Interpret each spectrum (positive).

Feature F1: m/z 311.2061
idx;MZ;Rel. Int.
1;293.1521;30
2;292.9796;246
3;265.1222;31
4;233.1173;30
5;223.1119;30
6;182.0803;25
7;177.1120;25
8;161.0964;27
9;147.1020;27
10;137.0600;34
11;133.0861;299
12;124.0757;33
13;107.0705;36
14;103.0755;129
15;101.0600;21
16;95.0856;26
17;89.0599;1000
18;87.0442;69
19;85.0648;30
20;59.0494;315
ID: Likely formula C14H30O7 ([M+H]+, ion C14H31O7+). Class: Organooxygen compounds. Elutes at 746 s.
Assigned peaks: 59.0494 = C3H7O+; 87.0442 = C4H7O2+; 89.0599 = C4H9O2+; 103.0755 = C5H11O2+; 133.0861 = C6H13O3+
Structure candidates for C14H30O7 [M+H]+, most likely first: 8% CC(O)COC(C)COCCOCCOCCOCCO (in silico); 7% CC(CO)OCC(C)OCCOCCOCCOCCO (in silico); 3% CC(O)COCCOCCOCCOCCOCC(C)O (in silico); 82% not listed

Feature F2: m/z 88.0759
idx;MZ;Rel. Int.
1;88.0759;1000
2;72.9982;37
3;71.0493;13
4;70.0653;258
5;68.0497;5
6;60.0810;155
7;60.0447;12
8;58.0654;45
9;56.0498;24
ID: Likely formula C4H9NO ([M+H]+, ion C4H10NO+). Elutes at 739 s.
Assigned peaks: 56.0498 = C3H6N+ loss of CH4O; 58.0654 = C3H8N+ loss of CH2O; 60.0447 = C2H6NO+ loss of C2H4; 60.0810 = C3H10N+ loss of CO; 70.0653 = C4H8N+ loss of H2O; 71.0493 = C4H7O+ loss of NH3; 88.0759 = C4H10NO+ precursor
Structure candidates for C4H9NO [M+H]+, most likely first: 4% 2-methylazetidin-2-ol, CC1(O)CCN1; 4% 3-aminobut-3-en-2-ol, C=C(N)C(C)O; 3% 1-imino-2-methylpropan-2-ol, CC(C)(O)C=N; 89% not listed

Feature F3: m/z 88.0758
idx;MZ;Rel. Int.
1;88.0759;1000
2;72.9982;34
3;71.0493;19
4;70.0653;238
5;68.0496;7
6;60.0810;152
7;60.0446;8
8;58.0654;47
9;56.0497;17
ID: Likely formula C4H9NO ([M+H]+, ion C4H10NO+). Elutes at 750 s.
Assigned peaks: 56.0497 = C3H6N+ loss of CH4O; 58.0654 = C3H8N+ loss of CH2O; 60.0810 = C3H10N+ loss of CO; 70.0653 = C4H8N+ loss of H2O; 71.0493 = C4H7O+ loss of NH3; 88.0759 = C4H10NO+ precursor
Structure candidates for C4H9NO [M+H]+, most likely first: 4% 2-methylazetidin-2-ol, CC1(O)CCN1; 4% 3-aminobut-3-en-2-ol, C=C(N)C(C)O; 3% 1-imino-2-methylpropan-2-ol, CC(C)(O)C=N; 89% not listed

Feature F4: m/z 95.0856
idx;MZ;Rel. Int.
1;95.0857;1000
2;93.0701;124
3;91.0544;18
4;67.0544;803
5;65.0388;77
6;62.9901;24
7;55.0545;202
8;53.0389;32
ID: The ion is C7H11+. Elutes at 731 s.
Assigned peaks: 55.0545 = C4H7+ loss of C3H4; 65.0388 = C5H5+ loss of C2H6; 67.0544 = C5H7+ loss of C2H4; 95.0857 = C7H11+ precursor

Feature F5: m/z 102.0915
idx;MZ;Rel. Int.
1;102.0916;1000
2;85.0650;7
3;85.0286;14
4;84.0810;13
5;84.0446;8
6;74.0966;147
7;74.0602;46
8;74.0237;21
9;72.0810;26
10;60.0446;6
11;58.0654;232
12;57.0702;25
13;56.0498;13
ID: The ion is C5H12NO+. Elutes at 752 s.
Assigned peaks: 56.0498 = C3H6N+ loss of C2H6O; 57.0702 = C4H9+ loss of CH3NO; 58.0654 = C3H8N+ loss of C2H4O; 72.0810 = C4H10N+ loss of CH2O; 74.0602 = C3H8NO+ loss of C2H4; 74.0966 = C4H12N+ loss of CO; 84.0810 = C5H10N+ loss of H2O; 102.0916 = C5H12NO+ precursor

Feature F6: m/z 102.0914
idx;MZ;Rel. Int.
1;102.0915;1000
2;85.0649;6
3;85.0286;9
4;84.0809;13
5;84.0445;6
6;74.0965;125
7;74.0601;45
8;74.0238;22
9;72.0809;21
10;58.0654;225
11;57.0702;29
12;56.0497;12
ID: The ion is C5H12NO+. Elutes at 730 s.
Assigned peaks: 56.0497 = C3H6N+ loss of C2H6O; 57.0702 = C4H9+ loss of CH3NO; 58.0654 = C3H8N+ loss of C2H4O; 72.0809 = C4H10N+ loss of CH2O; 74.0601 = C3H8NO+ loss of C2H4; 74.0965 = C4H12N+ loss of CO; 84.0809 = C5H10N+ loss of H2O; 102.0915 = C5H12NO+ precursor

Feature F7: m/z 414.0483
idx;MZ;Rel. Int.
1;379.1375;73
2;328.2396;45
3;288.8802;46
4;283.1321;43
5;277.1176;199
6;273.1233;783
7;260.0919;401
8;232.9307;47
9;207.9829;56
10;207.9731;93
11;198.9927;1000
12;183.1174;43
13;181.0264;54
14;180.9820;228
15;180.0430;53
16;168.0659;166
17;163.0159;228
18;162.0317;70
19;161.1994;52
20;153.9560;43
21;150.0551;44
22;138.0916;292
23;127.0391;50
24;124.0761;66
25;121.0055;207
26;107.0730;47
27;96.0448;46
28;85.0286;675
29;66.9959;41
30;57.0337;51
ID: The ion is C12H23Cl3NO8+. Class: Organooxygen compounds. Elutes at 729 s.
Assigned peaks: 57.0337 = C3H5O+; 85.0286 = C4H5O2+; 121.0055 = C4H6ClO2+; 127.0391 = C6H7O3+; 150.0551 = C8H8NO2+; 162.0317 = C6H9ClNO2+; 163.0159 = C6H8ClO3+; 168.0659 = C8H10NO3+; 180.0430 = C6H11ClNO3+; 180.9820 = C6H7Cl2O2+; 181.0264 = C6H10ClO4+; 198.9927 = C6H9Cl2O3+

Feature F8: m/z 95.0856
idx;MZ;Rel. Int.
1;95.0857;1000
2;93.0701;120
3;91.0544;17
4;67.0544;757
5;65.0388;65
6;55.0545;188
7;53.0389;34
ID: The ion is C7H11+. Elutes at 747 s.
Assigned peaks: 53.0389 = C4H5+ loss of C3H6; 55.0545 = C4H7+ loss of C3H4; 65.0388 = C5H5+ loss of C2H6; 67.0544 = C5H7+ loss of C2H4; 95.0857 = C7H11+ precursor
Structure candidates for C7H12O [M+H-H2O]+, most likely first: 11% 2E,4Z-Heptadien-1-ol, CCC=CC=CCO; 89% not listed

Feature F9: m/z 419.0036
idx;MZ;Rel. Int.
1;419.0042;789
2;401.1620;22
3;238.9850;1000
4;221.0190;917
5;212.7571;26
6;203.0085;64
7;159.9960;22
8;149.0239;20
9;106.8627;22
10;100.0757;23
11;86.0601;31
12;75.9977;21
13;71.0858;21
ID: [M+Na]+ of C12H19Cl3O8: Sucralose, OCC1OC(OC2(CCl)OC(CCl)C(O)C2O)C(O)C(O)C1Cl, or an isomer much like it. Class: Organooxygen compounds. Elutes at 729 s.
Assigned peaks: 203.0085 = C6H9ClNaO4+; 221.0190 = C6H11ClNaO5+; 238.9850 = C6H10Cl2NaO4+; 419.0042 = C12H19Cl3NaO8+ precursor
Structure candidates for C12H19Cl3O8 [M+Na]+, most likely first: 50% Sucralose, OCC1OC(OC2(CCl)OC(CCl)C(O)C2O)C(O)C(O)C1Cl; 50% not listed

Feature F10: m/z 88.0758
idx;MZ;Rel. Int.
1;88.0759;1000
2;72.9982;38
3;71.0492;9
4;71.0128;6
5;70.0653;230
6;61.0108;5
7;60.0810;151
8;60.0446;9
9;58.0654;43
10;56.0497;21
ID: Likely formula C4H9NO ([M+H]+, ion C4H10NO+). Elutes at 727 s.
Assigned peaks: 56.0497 = C3H6N+ loss of CH4O; 58.0654 = C3H8N+ loss of CH2O; 60.0810 = C3H10N+ loss of CO; 70.0653 = C4H8N+ loss of H2O; 88.0759 = C4H10NO+ precursor
Structure candidates for C4H9NO [M+H]+, most likely first: 4% 2-methylazetidin-2-ol, CC1(O)CCN1; 4% 3-aminobut-3-en-2-ol, C=C(N)C(C)O; 3% 1-imino-2-methylpropan-2-ol, CC(C)(O)C=N; 89% not listed

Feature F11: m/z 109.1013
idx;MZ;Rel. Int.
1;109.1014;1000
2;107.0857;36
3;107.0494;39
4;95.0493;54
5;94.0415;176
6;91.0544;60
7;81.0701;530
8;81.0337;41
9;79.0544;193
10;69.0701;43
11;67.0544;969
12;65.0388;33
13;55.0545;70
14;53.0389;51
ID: The ion is C8H13+. Elutes at 747 s.
Assigned peaks: 53.0389 = C4H5+ loss of C4H8; 55.0545 = C4H7+ loss of C4H6; 67.0544 = C5H7+ loss of C3H6; 69.0701 = C5H9+ loss of C3H4; 79.0544 = C6H7+ loss of C2H6; 81.0701 = C6H9+ loss of C2H4; 109.1014 = C8H13+ precursor

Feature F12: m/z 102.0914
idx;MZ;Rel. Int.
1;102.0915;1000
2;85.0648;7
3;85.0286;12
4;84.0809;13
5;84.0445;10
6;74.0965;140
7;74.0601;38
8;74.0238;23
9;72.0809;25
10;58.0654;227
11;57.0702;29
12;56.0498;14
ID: The ion is C5H12NO+. Elutes at 741 s.
Assigned peaks: 56.0498 = C3H6N+ loss of C2H6O; 57.0702 = C4H9+ loss of CH3NO; 58.0654 = C3H8N+ loss of C2H4O; 72.0809 = C4H10N+ loss of CH2O; 74.0601 = C3H8NO+ loss of C2H4; 74.0965 = C4H12N+ loss of CO; 84.0809 = C5H10N+ loss of H2O; 102.0915 = C5H12NO+ precursor

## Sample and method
Acquired on: Q Exactive HF
Extract: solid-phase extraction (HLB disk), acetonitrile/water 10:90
Setting: river, Luxembourg monitoring
Method: LC-HRMS Q Exactive HF, positive mode
Material: river surface water
Title: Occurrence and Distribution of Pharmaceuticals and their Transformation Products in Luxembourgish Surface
